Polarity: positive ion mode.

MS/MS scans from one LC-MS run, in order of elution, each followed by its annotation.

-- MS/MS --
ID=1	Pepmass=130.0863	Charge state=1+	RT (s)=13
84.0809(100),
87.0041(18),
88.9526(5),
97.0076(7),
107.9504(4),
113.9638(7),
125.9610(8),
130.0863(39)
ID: Ion C6H12NO2+, likely [M+H]+ of C6H11NO2; structure open.
Structure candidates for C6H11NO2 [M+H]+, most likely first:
Pipecolic acid, O=C(O)C1CCCCN1, p=0.48
N-Methyl-L-proline, CN1CCCC1C(=O)O, p=0.04
none of these, p=0.48
Assigned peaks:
84.0809 C5H10N+ (CH2O2 lost)
130.0863 precursor

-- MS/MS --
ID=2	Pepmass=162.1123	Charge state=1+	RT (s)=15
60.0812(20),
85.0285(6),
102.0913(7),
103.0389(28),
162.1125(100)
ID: Ion formula C7H16NO3+; adduct and structure open.
Assigned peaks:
60.0812 C3H10N+ (C4H6O3 lost)
85.0285 C4H5O2+ (C3H11NO lost)
102.0913 C5H12NO+ (C2H4O2 lost)
103.0389 C4H7O3+ (C3H9N lost)
162.1125 precursor

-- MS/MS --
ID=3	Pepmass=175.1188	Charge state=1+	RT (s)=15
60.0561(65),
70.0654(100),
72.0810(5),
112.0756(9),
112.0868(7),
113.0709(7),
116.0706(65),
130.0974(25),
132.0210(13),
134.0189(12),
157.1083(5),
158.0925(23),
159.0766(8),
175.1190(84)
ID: [M+H]+, C6H14N4O2, N=C(N)NCCCC(N)C(=O)O, Arginine [level 2].
Assigned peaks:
70.0654 C4H8N+ (C2H7N3O2 lost)
72.0810 C4H10N+ (C2H5N3O2 lost)
112.0868 C5H10N3+ (CH5NO2 lost)
113.0709 C5H9N2O+ (CH6N2O lost)
116.0706 C5H10NO2+ (piece *CCCC(N)C(=O)O)
130.0974 C5H12N3O+ (CH3NO lost)
157.1083 C6H13N4O+ (H2O lost)
158.0925 C6H12N3O2+ (NH3 lost)
175.1190 precursor

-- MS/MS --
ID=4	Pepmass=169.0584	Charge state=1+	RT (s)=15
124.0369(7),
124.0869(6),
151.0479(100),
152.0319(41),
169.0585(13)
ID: Best structure, with high confidence: Glutamine, NC(=O)CCC(N)C(=O)O (C5H10N2O3, [M+Na]+).
Structure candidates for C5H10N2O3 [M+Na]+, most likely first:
Glutamine, NC(=O)CCC(N)C(=O)O, p=0.94
none of these, p=0.06
Assigned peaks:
124.0369 C4H7NNaO2+ (CH3NO lost)
151.0479 C5H8N2NaO2+ (H2O lost)
152.0319 C5H7NNaO3+ (NH3 lost)
169.0585 precursor

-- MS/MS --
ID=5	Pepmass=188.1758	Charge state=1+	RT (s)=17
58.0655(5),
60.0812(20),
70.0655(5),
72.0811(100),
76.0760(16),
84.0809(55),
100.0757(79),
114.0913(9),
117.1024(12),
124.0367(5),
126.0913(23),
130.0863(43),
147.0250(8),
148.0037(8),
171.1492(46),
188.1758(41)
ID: Tentative: N1-Acetylspermidine (C9H21N3O, [M+H]+), CC(=O)NCCCNCCCCN, or a close isomer.
Assigned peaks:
58.0655 C3H8N+ (C6H14N2O lost)
60.0812 C3H10N+ (C6H12N2O lost)
70.0655 C4H8N+ (C5H14N2O lost)
72.0811 C4H10N+ (C5H12N2O lost)
84.0809 C5H10N+ (C4H12N2O lost)
100.0757 C5H10NO+ (C4H12N2 lost)
114.0913 C6H12NO+ (C3H10N2 lost)
117.1024 C5H13N2O+ (C4H9N lost)
171.1492 C9H19N2O+ (NH3 lost)
188.1758 precursor

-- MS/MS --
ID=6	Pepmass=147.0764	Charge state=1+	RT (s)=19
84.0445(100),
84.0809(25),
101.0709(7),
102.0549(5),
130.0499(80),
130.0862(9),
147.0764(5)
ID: Neutral formula C5H10N2O3 ([M+H]+); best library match Glutamine, SMILES NC(=O)CCC(N)C(=O)O.
Assigned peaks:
84.0445 C4H6NO+ (CH5NO2 lost)
101.0709 C4H9N2O+ (CH2O2 lost)
102.0549 C4H8NO2+ (CH3NO lost)
130.0499 C5H8NO3+ (NH3 lost)
147.0764 precursor

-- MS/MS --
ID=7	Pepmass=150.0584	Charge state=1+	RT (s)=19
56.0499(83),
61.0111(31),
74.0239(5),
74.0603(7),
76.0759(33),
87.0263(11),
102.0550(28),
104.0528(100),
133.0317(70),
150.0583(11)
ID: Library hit: Methionine; C5H11NO2S; [M+H]+; CSCCC(N)C(=O)O.
Assigned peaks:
56.0499 C3H6N+ (C2H6O2S lost)
61.0111 C2H5S+ (C3H7NO2 lost)
74.0239 C2H4NO2+ (C3H8S lost)
74.0603 C3H8NO+ (C2H4OS lost)
87.0263 C4H7S+ (CH5NO2 lost)
102.0550 C4H8NO2+ (CH4S lost)
104.0528 C4H10NS+ (CH2O2 lost)
133.0317 C5H9O2S+ (NH3 lost)
150.0583 precursor

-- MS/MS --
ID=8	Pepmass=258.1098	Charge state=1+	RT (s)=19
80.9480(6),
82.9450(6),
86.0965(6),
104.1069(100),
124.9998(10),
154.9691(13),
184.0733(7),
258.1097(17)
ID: [M]+ of Glycero-3-phosphocholine (C8H21NO6P); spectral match. C[N+](C)(C)CCOP(=O)(O)OCC(O)CO.
Assigned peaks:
86.0965 C5H12N+ (C3H9O6P lost)
104.1069 C5H14NO+ (C3H7O5P lost)
124.9998 C2H6O4P+ (C6H15NO2 lost)
184.0733 C5H15NO4P+ (C3H6O2 lost)
258.1097 precursor

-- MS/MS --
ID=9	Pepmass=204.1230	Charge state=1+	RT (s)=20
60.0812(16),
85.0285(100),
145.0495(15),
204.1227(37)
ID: Ion formula C9H18NO4+; adduct and structure open. Likely class: Carboxylic acids and derivatives.
Assigned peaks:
60.0812 C3H10N+ (C6H8O4 lost)
85.0285 C4H5O2+ (C5H13NO2 lost)
145.0495 C6H9O4+ (C3H9N lost)
204.1227 precursor

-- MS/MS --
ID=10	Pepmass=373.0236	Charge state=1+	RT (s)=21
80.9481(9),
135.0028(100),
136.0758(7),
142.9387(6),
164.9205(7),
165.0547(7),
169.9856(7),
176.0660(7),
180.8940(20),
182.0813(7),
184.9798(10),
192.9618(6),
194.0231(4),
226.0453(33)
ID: No annotation.

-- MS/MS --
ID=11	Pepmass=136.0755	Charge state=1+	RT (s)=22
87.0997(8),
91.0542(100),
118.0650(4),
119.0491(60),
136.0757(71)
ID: Ion formula C8H10NO+; adduct and structure open.
Assigned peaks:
91.0542 C7H7+ (CH3NO lost)
118.0650 C8H8N+ (H2O lost)
119.0491 C8H7O+ (NH3 lost)
136.0757 precursor

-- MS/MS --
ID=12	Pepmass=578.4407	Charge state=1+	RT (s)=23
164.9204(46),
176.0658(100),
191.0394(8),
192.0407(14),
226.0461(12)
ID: No annotation.

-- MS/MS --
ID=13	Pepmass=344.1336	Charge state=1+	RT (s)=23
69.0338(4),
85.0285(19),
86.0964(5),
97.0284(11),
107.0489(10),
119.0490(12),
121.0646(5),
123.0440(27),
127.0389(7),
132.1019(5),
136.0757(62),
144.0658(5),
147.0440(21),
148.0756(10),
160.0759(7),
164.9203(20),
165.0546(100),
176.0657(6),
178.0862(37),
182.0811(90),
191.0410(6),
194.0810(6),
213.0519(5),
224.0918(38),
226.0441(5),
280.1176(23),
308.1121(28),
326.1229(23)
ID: Ion formula C15H22NO8+; adduct and structure open.
Assigned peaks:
69.0338 C4H5O+
85.0285 C4H5O2+
86.0964 C5H12N+
97.0284 C5H5O2+
107.0489 C7H7O+
119.0490 C8H7O+
121.0646 C8H9O+
123.0440 C7H7O2+
127.0389 C6H7O3+
132.1019 C6H14NO2+
136.0757 C8H10NO+
144.0658 C6H10NO3+
147.0440 C9H7O2+ (C6H15NO6 lost)
148.0756 C9H10NO+ (C6H12O7 lost)
160.0759 C10H10NO+ (C5H12O7 lost)
165.0546 C9H9O3+ (C6H13NO5 lost)
178.0862 C10H12NO2+ (C5H10O6 lost)
182.0811 C9H12NO3+ (C6H10O5 lost)
194.0810 C10H12NO3+ (C5H10O5 lost)
224.0918 C11H14NO4+ (C4H8O4 lost)
280.1176 C14H18NO5+ (CH2O2 + H2O lost)
308.1121 C15H18NO6+ (2 H2O lost)
326.1229 C15H20NO7+ (H2O lost)

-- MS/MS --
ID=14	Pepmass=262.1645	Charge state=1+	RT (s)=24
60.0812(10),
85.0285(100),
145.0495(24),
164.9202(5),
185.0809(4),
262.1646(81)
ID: Fragments are those of a acylcarnitine. Mass fits CAR 5:0;O, C12H23NO5, as [M+H]+.
Assigned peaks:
60.0812 C3H10N+
85.0285 C4H5O2+ (C8H19NO3 lost)
145.0495 C6H9O4+ (C6H15NO lost)
185.0809 C9H13O4+ (C3H11NO lost)
262.1646 precursor

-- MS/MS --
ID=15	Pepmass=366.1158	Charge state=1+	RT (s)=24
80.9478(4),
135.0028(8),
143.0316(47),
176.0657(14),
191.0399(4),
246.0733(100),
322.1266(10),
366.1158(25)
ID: Ion C15H21NNaO8+, likely [M+Na]+ of C15H21NO8; structure open.
Structure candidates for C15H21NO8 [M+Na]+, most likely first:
O=CC(NC(Cc1ccc(O)cc1)C(=O)O)C(O)C(O)C(O)CO (in silico), p=0.09
N-(1-deoxy-fructopyranos-1-yl)-tyrosine betaine, O=C(O)C(Cc1ccc(O)cc1)NCC1(O)OCC(O)C(O)C1O, p=0.07
O=C(O)C(Cc1ccc(O)cc1)N=CC(O)C(O)C(O)C(O)CO (in silico), p=0.03
none of these, p=0.81
Assigned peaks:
143.0316 C4H8NaO4+
246.0733 C11H13NNaO4+ (C4H8O4 lost)
322.1266 C14H21NNaO6+ (CO2 lost)
366.1158 precursor

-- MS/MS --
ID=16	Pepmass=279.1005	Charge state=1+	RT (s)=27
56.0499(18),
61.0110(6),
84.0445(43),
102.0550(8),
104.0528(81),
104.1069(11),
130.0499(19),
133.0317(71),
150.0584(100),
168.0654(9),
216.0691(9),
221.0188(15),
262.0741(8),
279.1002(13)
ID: [M+H]+, C10H18N2O5S, CSCCC(NC(=O)CCC(N)C(=O)O)C(=O)O, gamma-Glutamylmethionine [level 2].
Assigned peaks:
56.0499 C3H6N+
61.0110 C2H5S+
84.0445 C4H6NO+ (C6H13NO4S lost)
102.0550 C4H8NO2+ (piece *CCC(N)C(=O)O)
104.0528 C4H10NS+ (C6H9NO5 lost)
130.0499 C5H8NO3+ (piece *C(=O)CCC(N)C(=O)O)
133.0317 C5H9O2S+ (piece *C(CCSC)C(=O)O)
150.0584 C5H12NO2S+ (piece *NC(CCSC)C(=O)O)
168.0654 C8H10NO3+ (C2H9NO2S lost)
216.0691 C9H14NO3S+ (CH5NO2 lost)
262.0741 C10H16NO5S+ (NH3 lost)
279.1002 precursor

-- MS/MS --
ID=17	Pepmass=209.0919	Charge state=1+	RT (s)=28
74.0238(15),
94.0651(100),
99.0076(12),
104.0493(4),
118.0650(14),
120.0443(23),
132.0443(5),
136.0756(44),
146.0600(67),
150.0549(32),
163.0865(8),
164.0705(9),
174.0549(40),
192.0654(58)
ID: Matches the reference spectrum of Kynurenine. Formula C10H12N2O3, ion [M+H]+, structure Nc1ccccc1C(=O)CC(N)C(=O)O.
Assigned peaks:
74.0238 C2H4NO2+ (C8H9NO lost)
94.0651 C6H8N+ (piece *c1ccccc1N)
99.0076 C4H3O3+ (C6H10N2 lost)
104.0493 C7H6N+ (C3H7NO3 lost)
118.0650 C8H8N+ (C2H5NO3 lost)
120.0443 C7H6NO+ (piece *C(=O)c1ccccc1N)
132.0443 C8H6NO+ (C2H7NO2 lost)
136.0756 C8H10NO+ (piece *CC(=O)c1ccccc1N)
146.0600 C9H8NO+ (CH5NO2 lost)
150.0549 C8H8NO2+ (C2H5NO lost)
163.0865 C9H11N2O+ (CH2O2 lost)
164.0705 C9H10NO2+ (CH3NO lost)
174.0549 C10H8NO2+ (H2O + NH3 lost)
192.0654 C10H10NO3+ (NH3 lost)

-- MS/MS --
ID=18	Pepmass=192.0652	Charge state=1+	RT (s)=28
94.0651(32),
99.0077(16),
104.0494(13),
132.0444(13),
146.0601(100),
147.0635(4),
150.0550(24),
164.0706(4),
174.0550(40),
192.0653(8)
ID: Ion formula C10H10NO3+; adduct and structure open. Possibly formed in the source.
Assigned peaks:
94.0651 C6H8N+ (C4H2O3 lost)
99.0077 C4H3O3+ (C6H7N lost)
104.0494 C7H6N+ (C3H4O3 lost)
132.0444 C8H6NO+ (C2H4O2 lost)
146.0601 C9H8NO+ (CH2O2 lost)
150.0550 C8H8NO2+ (C2H2O lost)
164.0706 C9H10NO2+ (CO lost)
174.0550 C10H8NO2+ (H2O lost)
192.0653 precursor
